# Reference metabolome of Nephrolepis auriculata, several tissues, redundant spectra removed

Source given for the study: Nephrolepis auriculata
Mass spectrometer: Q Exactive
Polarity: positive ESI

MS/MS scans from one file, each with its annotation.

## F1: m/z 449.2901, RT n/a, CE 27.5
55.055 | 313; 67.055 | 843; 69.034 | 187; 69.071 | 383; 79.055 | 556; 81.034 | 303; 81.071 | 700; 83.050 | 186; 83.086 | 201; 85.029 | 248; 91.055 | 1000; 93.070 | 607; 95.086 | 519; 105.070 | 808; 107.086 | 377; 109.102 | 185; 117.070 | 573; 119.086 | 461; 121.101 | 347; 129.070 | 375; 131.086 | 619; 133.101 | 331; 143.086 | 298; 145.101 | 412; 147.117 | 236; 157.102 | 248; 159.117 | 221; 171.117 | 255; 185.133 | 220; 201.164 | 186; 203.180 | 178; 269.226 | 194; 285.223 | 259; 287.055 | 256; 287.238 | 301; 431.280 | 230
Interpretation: Ion formula C26H41O6+; adduct and structure open. Confidence 0.99.

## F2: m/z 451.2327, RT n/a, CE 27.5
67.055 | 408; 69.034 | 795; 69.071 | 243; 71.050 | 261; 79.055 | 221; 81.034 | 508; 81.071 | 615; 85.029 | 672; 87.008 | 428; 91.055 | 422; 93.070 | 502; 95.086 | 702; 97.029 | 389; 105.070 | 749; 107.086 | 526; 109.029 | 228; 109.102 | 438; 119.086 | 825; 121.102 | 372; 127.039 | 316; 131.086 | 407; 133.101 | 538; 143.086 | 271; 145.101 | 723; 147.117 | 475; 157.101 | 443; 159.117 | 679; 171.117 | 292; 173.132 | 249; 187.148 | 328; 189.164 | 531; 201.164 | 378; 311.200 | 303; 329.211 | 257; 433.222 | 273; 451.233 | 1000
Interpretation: Ion formula C24H35O8+; adduct and structure open. Confidence 0.95.

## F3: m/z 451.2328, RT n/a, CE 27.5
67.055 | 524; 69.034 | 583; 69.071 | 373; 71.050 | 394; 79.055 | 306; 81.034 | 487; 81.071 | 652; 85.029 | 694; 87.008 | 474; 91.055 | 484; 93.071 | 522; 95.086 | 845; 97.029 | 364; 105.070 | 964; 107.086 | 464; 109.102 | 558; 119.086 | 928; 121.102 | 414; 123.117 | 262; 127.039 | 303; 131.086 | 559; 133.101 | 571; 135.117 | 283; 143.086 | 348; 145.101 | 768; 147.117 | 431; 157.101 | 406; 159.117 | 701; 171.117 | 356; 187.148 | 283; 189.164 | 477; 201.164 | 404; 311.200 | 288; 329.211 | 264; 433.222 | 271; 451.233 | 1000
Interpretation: Ion formula C24H35O8+; adduct and structure open. Confidence 0.95.

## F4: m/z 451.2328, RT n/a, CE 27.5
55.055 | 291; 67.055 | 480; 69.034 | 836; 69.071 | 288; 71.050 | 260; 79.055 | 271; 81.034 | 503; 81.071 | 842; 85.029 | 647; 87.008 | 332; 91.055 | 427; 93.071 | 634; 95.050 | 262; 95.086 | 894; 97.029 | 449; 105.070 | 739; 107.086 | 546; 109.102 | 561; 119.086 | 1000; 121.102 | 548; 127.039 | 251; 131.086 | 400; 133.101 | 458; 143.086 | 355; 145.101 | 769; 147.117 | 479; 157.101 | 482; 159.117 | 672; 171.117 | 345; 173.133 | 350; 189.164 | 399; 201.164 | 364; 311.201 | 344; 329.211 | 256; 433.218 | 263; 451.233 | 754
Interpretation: Ion formula C24H35O8+; adduct and structure open. Confidence 0.95.

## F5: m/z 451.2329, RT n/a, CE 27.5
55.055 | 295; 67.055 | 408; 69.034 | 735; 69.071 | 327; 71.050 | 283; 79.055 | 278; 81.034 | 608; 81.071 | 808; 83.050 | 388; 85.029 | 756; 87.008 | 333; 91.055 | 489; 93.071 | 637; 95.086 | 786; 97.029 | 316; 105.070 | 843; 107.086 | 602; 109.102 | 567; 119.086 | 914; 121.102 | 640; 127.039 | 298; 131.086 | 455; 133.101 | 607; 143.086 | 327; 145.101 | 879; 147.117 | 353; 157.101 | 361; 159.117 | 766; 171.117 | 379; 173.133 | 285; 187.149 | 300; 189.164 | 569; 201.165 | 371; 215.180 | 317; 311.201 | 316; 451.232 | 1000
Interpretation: Ion formula C24H35O8+; adduct and structure open. Confidence 0.95.

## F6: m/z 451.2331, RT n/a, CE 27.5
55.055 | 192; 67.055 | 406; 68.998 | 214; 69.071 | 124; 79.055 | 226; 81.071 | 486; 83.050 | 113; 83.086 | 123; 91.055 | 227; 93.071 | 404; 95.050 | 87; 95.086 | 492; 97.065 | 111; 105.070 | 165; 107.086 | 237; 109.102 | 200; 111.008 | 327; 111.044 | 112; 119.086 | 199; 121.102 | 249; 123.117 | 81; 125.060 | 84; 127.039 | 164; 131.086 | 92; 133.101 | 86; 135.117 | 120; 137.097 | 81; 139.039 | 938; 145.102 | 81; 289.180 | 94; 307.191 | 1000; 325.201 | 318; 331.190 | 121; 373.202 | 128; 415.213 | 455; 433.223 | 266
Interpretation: C24H35O8+; most likely C24H34O8 as [M+H]+. No structure assigned. Confidence 0.72.
Structure candidates for C24H34O8 [M+H]+, most likely first: O=c1cc(O)cc(CC(O)CCCCCCCCCCC(O)Cc2cc(O)cc(=O)o2)o1 (in silico), p=0.13 | something else, p=0.87

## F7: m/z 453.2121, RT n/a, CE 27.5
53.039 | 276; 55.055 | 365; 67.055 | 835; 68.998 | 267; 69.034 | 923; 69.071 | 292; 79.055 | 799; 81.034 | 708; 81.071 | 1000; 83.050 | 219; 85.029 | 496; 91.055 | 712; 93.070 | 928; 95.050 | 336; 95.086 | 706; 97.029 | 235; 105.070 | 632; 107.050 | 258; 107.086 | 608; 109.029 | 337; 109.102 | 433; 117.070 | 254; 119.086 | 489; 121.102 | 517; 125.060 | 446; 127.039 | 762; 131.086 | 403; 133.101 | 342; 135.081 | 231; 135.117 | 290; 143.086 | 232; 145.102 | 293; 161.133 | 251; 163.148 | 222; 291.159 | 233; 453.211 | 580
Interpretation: Ion formula C23H33O9+; adduct and structure open. Confidence 0.94.

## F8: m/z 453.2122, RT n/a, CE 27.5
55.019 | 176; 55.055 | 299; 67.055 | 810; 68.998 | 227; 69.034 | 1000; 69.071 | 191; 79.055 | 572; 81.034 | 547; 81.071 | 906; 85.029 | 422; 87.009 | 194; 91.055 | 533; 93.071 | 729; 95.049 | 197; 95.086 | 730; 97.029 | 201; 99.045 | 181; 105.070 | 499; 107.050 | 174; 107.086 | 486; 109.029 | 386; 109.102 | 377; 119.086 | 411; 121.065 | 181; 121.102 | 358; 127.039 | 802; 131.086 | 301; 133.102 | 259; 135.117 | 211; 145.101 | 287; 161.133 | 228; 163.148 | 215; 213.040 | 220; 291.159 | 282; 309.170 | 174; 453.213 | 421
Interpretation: Ion formula C23H33O9+; adduct and structure open. Confidence 0.94.

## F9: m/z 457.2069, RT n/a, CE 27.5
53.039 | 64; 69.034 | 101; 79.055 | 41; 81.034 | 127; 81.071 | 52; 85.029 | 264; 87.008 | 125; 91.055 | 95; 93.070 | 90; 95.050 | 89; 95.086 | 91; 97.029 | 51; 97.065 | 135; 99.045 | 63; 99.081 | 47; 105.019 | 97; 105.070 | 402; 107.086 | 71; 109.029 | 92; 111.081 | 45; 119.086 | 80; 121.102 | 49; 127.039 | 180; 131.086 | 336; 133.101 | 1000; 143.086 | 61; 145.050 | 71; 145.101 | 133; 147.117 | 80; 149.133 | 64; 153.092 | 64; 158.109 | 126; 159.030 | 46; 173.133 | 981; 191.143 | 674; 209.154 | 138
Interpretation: Ion formula C22H33O10+; adduct and structure open. Confidence 1.00.

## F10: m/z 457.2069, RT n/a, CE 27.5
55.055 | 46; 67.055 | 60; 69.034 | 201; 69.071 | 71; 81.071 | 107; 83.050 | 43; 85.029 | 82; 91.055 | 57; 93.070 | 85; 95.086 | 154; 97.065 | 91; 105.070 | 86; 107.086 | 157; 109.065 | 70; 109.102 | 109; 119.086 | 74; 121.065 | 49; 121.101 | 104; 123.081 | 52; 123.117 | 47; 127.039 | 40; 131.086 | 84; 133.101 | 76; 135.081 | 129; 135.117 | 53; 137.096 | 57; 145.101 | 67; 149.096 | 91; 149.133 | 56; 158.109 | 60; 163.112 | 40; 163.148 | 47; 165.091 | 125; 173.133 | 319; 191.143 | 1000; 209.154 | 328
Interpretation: Ion formula C22H33O10+; adduct and structure open. Confidence 0.99.

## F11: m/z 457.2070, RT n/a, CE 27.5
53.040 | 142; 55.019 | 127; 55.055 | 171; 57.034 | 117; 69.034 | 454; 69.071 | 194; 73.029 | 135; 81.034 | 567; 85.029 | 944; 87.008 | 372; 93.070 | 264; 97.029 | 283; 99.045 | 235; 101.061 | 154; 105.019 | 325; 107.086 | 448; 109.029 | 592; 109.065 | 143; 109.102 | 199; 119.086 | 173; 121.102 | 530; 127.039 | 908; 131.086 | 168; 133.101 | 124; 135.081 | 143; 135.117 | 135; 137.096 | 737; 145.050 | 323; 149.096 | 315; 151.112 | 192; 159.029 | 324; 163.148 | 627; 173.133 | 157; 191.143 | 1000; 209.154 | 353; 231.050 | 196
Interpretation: Ion formula C22H33O10+; adduct and structure open. Confidence 0.97.

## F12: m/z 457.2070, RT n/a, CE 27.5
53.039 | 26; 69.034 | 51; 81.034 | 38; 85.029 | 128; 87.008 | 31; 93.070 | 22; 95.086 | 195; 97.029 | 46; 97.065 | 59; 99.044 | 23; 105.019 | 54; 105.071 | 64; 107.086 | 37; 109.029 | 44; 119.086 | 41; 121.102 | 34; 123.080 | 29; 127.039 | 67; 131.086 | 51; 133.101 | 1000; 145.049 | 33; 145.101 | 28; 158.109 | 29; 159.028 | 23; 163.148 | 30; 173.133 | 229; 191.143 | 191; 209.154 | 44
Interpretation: Ion formula C22H33O10+; adduct and structure open. Confidence 1.00.

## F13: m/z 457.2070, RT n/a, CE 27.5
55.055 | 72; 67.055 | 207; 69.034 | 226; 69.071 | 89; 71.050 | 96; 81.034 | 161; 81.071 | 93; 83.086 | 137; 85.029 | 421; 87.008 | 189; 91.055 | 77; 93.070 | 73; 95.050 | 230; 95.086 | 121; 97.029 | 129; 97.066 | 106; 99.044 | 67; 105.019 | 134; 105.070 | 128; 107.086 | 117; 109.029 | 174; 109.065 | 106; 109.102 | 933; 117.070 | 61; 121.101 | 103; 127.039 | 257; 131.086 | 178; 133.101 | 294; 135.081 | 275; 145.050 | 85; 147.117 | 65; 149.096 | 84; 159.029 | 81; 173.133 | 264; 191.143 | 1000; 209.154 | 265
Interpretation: Ion formula C22H33O10+; adduct and structure open. Confidence 0.99.

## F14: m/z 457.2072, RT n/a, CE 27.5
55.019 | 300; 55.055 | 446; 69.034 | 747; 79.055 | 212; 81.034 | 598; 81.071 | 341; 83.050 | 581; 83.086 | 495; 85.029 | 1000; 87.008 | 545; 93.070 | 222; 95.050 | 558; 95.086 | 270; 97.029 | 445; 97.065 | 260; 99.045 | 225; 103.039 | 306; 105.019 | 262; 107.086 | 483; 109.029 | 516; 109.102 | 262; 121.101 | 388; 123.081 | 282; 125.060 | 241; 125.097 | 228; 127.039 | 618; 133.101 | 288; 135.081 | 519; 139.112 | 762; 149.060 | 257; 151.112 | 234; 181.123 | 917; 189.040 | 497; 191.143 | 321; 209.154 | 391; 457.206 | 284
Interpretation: Ion formula C22H33O10+; adduct and structure open. Confidence 0.99.

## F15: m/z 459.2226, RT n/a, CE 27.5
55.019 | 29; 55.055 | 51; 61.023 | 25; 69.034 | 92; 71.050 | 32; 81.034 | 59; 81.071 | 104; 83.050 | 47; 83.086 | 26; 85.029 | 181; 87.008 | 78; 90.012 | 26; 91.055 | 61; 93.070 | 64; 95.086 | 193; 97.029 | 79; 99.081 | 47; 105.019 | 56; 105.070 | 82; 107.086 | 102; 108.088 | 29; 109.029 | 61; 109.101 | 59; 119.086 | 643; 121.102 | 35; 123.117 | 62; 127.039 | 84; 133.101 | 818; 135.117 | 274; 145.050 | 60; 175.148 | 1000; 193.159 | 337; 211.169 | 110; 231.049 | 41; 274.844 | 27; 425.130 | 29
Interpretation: Ion formula C22H35O10+; adduct and structure open. Confidence 0.99.

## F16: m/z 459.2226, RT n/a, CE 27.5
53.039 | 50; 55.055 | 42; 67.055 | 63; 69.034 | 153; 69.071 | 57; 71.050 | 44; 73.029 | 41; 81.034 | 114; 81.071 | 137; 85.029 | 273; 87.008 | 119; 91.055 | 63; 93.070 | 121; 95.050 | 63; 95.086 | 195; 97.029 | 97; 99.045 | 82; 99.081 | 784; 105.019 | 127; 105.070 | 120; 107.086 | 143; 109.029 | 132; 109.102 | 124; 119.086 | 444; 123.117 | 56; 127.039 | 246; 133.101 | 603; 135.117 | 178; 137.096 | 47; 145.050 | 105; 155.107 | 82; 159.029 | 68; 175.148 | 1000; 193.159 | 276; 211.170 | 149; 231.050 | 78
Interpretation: Ion formula C22H35O10+; adduct and structure open. Confidence 0.99.

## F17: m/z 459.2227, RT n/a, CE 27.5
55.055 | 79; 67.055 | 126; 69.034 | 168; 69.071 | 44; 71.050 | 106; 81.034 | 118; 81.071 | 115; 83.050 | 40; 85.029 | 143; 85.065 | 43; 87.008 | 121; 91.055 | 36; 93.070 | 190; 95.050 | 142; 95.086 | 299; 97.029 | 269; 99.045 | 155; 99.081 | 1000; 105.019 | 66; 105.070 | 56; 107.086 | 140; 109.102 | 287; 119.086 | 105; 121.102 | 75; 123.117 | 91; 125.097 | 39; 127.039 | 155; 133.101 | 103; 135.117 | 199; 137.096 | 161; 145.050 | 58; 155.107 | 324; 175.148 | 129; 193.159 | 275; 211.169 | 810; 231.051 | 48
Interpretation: Ion formula C22H35O10+; adduct and structure open. Confidence 0.96.

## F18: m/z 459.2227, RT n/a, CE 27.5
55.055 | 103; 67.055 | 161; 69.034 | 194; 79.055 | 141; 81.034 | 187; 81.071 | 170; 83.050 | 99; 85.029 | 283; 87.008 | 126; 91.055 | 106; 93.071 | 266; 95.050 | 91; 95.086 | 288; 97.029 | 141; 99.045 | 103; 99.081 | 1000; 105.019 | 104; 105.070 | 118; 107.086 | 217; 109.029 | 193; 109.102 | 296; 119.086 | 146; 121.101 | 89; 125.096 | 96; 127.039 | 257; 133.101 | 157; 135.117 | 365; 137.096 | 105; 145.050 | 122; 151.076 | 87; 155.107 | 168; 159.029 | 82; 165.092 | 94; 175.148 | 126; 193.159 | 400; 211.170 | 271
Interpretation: Ion formula C22H35O10+; adduct and structure open. Confidence 0.96.
